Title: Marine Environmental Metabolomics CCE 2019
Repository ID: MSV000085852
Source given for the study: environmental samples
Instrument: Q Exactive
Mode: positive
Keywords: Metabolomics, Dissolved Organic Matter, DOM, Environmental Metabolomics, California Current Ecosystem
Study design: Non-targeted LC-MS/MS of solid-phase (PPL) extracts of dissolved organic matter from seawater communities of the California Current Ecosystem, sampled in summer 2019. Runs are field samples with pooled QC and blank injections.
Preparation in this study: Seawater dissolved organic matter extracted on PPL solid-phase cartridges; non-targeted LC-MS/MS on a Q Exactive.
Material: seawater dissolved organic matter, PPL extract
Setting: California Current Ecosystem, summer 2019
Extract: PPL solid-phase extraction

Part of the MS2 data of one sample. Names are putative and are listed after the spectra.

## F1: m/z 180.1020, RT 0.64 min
strong (>30%): 180.1014 [C10H14NO2+ (precursor)]
medium (5-30%): 162.1277 162.0912 [C10H12NO+ loss of H2O] 148.0756 [C9H10NO+ loss of CH4O] 121.0889 [C8H11N+•]
weak (<5%): 167.0561 163.0863 162.0541 152.1072 [C9H14NO+ loss of CO] 152.0703 [C8H10NO2+ loss of C2H4] 138.0915 [C8H12NO+ loss of C2H2O] 136.1118 [C9H14N+ loss of CO2] 136.0758 [C8H10NO+ loss of C2H4O] 134.0965 [C9H12N+ loss of CH2O2] 134.0596 [C8H8NO+ loss of C2H6O] 124.0754 [C7H10NO+ loss of C3H4O] 122.0600 [C7H8NO+ loss of C3H6O] 121.0652 [C8H9O+ loss of C2H5NO] 120.0809 [C8H10N+ loss of C2H4O2] 107.0730 [C7H9N+•] 91.0547 [C7H7+ loss of C3H7NO2] 80.0499 [C5H6N+ loss of C5H8O2]
## F2: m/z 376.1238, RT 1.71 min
strong (>30%): 341.1239 341.0867 [C15H17O9+ loss of H2O + NH3] 323.1124 323.0760 [C15H15O8+ loss of 2 H2O + NH3] 313.0891 305.0659 [C15H13O7+ loss of H9NO3] 295.0814 [C14H15O7+ loss of CH7NO3] 277.1069 277.0706 [C14H13O6+ loss of CH9NO4] 249.0760 [C13H13O5+ loss of C2H9NO5]
medium (5-30%): 359.0933 358.1353 305.1022 295.1168 281.0661 [C13H13O7+ loss of C2H9NO3] 267.0860 [C13H15O6+ loss of C2H7NO4] 259.0958 233.0808 [C13H13O4+ loss of C2H9NO6] 231.1013 221.0808 [C12H13O4+ loss of C3H9NO6] 205.0861 [C12H13O3+ loss of C3H9NO7] 203.0705 [C12H11O3+ loss of C3H11NO7]
## F3: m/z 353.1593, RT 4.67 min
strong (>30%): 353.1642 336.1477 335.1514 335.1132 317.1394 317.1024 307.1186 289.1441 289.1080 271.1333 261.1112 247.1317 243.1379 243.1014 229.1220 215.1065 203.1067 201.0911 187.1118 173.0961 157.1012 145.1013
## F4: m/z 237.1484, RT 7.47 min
strong (>30%): 237.1483 [C14H21O3+ (precursor)] 219.1380 [C14H19O2+ loss of H2O] 191.1432 [C13H19O+ loss of CH2O2] 135.0806 [C9H11O+ loss of C5H10O2]
medium (5-30%): 219.0654 201.1275 [C14H17O+ loss of 2 H2O] 191.1070 [C12H15O2+ loss of C2H6O] 177.1273 [C12H17O+ loss of C2H4O2] 177.0911 [C11H13O2+ loss of C3H8O] 173.1326 [C13H17+ loss of CH2O2 + H2O] 163.1482 [C12H19+ loss of C2H2O3] 163.1118 [C11H15O+ loss of C3H6O2] 159.1169 [C12H15+ loss of C2H6O3] 149.0963 [C10H13O+ loss of C4H8O2] 145.1013 135.1170 [C10H15+ loss of C4H6O3] 133.1012 [C10H13+ loss of C4H8O3] 131.0856 [C10H11+ loss of C4H10O3] 121.1013 [C9H13+ loss of C5H8O3] 109.1015 [C8H13+ loss of C6H8O3] 107.0859 [C8H11+ loss of C6H10O3] 93.0704 [C7H9+ loss of C7H12O3]
## F5: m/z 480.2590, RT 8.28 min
strong (>30%): 445.2280 427.2086 399.2200 107.0859 [C8H11+] 99.0445 [C5H7O2+]
medium (5-30%): 463.2344 [C25H35O8+ loss of NH3] 417.2282 [C24H33O6+ loss of CH5NO2] 413.1956 [C24H29O6+ loss of CH9NO2] 381.2060 [C24H29O4+ loss of CH9NO4] 367.1913 [C23H27O4+ loss of C2H11NO4] 171.1171 [C13H15+] 161.0965 [C11H13O+] 149.0966 [C10H13O+] 147.1173 [C11H15+] 145.1015 133.1012 [C10H13+] 127.0393 [C6H7O3+] 123.0807 [C8H11O+] 121.1013 [C9H13+] 109.1016 [C8H13+] 105.0705 [C8H9+] 95.0860 [C7H11+]
## F6: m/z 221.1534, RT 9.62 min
strong (>30%): 221.1535 [C14H21O2+ (precursor)] 161.1325 [C12H17+ loss of C2H4O2]
medium (5-30%): 203.1436 [C14H19O+ loss of H2O] 175.1483 [C13H19+ loss of CH2O2] 151.0754 [C9H11O2+ loss of C5H10] 133.1013 [C10H13+ loss of C4H8O2] 121.1014 [C9H13+ loss of C5H8O2] 119.0857 [C9H11+ loss of C5H10O2] 105.0702 [C8H9+ loss of C6H12O2]
weak (<5%): 203.1064 185.1330 [C14H17+ loss of 2 H2O] 179.1426 175.1118 [C12H15O+ loss of C2H6O] 165.0911 [C10H13O2+ loss of C4H8] 163.1117 [C11H15O+ loss of C3H6O] 161.0960 [C11H13O+ loss of C3H8O] 159.1164 [C12H15+ loss of C2H6O2] 157.1015 [C12H13+ loss of C2H8O2] 145.1013 135.1168 [C10H15+ loss of C4H6O2] 107.0860 [C8H11+ loss of C6H10O2] 85.0290
## F7: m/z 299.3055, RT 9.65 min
strong (>30%): 299.3059 [C18H39N2O+ (precursor)] 281.2668 268.2634 [C17H34NO+ loss of CH5N]
medium (5-30%): 282.2791 [C18H36NO+ loss of NH3] 281.1536 264.2040 253.1593 251.2562 239.1429 225.1278 211.1120 135.1169 [C10H15+ loss of C8H24N2O] 133.1010 [C10H13+ loss of C8H26N2O] 125.0960 [C8H13O+ loss of C10H26N2] 121.1015 [C9H13+ loss of C9H26N2O] 119.0857 [C9H11+ loss of C9H28N2O] 109.1014 [C8H13+ loss of C10H26N2O] 107.0859 [C8H11+ loss of C10H28N2O] 95.0860 [C7H11+] 93.0704 [C7H9+] 81.0705 [C6H9+] 79.0548 [C6H7+]
## F8: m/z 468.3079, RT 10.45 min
strong (>30%): 327.2894 [C20H39O3+ loss of C2H8NO4P]
medium (5-30%): 407.2556 [C20H40O6P+ loss of C2H7NO] 296.2949 [C19H38NO+ loss of C3H9O6P] 171.1169 [C13H15+] 165.0912 [C10H13O2+] 157.1013 [C12H13+] 133.1013 [C10H13+] 131.0858 [C10H11+] 123.0806 [C8H11O+] 121.1013 [C9H13+] 119.0858 [C9H11+] 109.1016 [C8H13+] 109.0654 [C7H9O+] 107.0860 [C8H11+] 105.0703 [C8H9+] 97.0653 [C6H9O+] 95.0858 [C7H11+] 95.0498 [C6H7O+] 93.0701 [C7H9+] 91.0548 [C7H7+] 89.0603 [C4H9O2+] 81.0705 [C6H9+]
## F9: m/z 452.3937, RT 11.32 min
strong (>30%): 435.3684 [C24H51O6+ loss of NH3] 133.0860 89.0602
medium (5-30%): 239.1486 177.1123 97.1016 [C7H13+] 85.1018 [C6H13+] 83.0861 [C6H11+]
weak (<5%): 391.3425 379.7374 285.2794 239.1714 238.1798 195.1226 161.0358 151.0968 125.1329 117.0915 111.1173 109.1018 93.0706 81.0704
## F10: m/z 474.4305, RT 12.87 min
strong (>30%): 474.4312 [C31H56NO2+ (precursor)] 154.1227 [C9H16NO+] 136.1122 [C9H14N+] 119.0857 [C9H11+] 95.0860 [C7H11+] 93.0704 [C7H9+]
medium (5-30%): 338.3414 321.3154 [C22H41O+ loss of C9H15NO] 303.3056 [C22H39+ loss of C9H17NO2] 137.0962 [C9H13O+] 135.1169 [C10H15+] 110.0967 [C7H12N+] 109.1015 [C8H13+] 107.0861 [C8H11+] 105.0701 [C8H9+] 97.1016 [C7H13+] 91.0547 [C7H7+] 83.0862 [C6H11+] 81.0705 [C6H9+]
weak (<5%): 121.1016 [C9H13+] 111.0807 [C7H11O+] 95.0496 [C6H7O+]

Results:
F1 (180.1020): Composition C10H14NO2+; not identified further.
F2 (376.1238): Likely formula C15H18O10 ([M+NH4]+, ion C15H22NO10+).
F3 (353.1593): Not annotated.
F4 (237.1484): Level 3: related to the [M+H]+ ion of a known compound, CC(C(=O)O)=C1CCC2(C)CCC(=O)C(C)C2C1=O, with -CO (-27.9949 Da). Formula C14H20O3, [M+H]+. The formula is firmer than the structure.
F5 (480.2590): Likely formula C25H34O8 ([M+NH4]+, ion C25H38NO8+).
F6 (221.1534): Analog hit: Walleminone | C=C1CC(O)C(O)C(C)C(=O)CC2C1CC2(C)C | [M+H-H2O]+ | delta -14.0157 | -CH2. That gives C14H21O2+. The formula is firmer than the structure.
F7 (299.3055): Likely formula C18H38N2O ([M+H]+, ion C18H39N2O+).
F8 (468.3079): Fragments are those of a lysophosphatidylethanolamine. Mass fits LPE 17:0, C22H46NO7P, as [M+H]+. Branching and the place of the chain on the backbone are not determined.
F9 (452.3937): Likely formula C24H50O6 ([M+NH4]+, ion C24H54NO6+).
Ranked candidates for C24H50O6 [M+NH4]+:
- CCCCCCCCCCCCCCOCCOCCOCCOCCOCCO 0.54
- not listed 0.46
F10 (474.4305): Best ion formula, uncertain: C31H56NO2+.
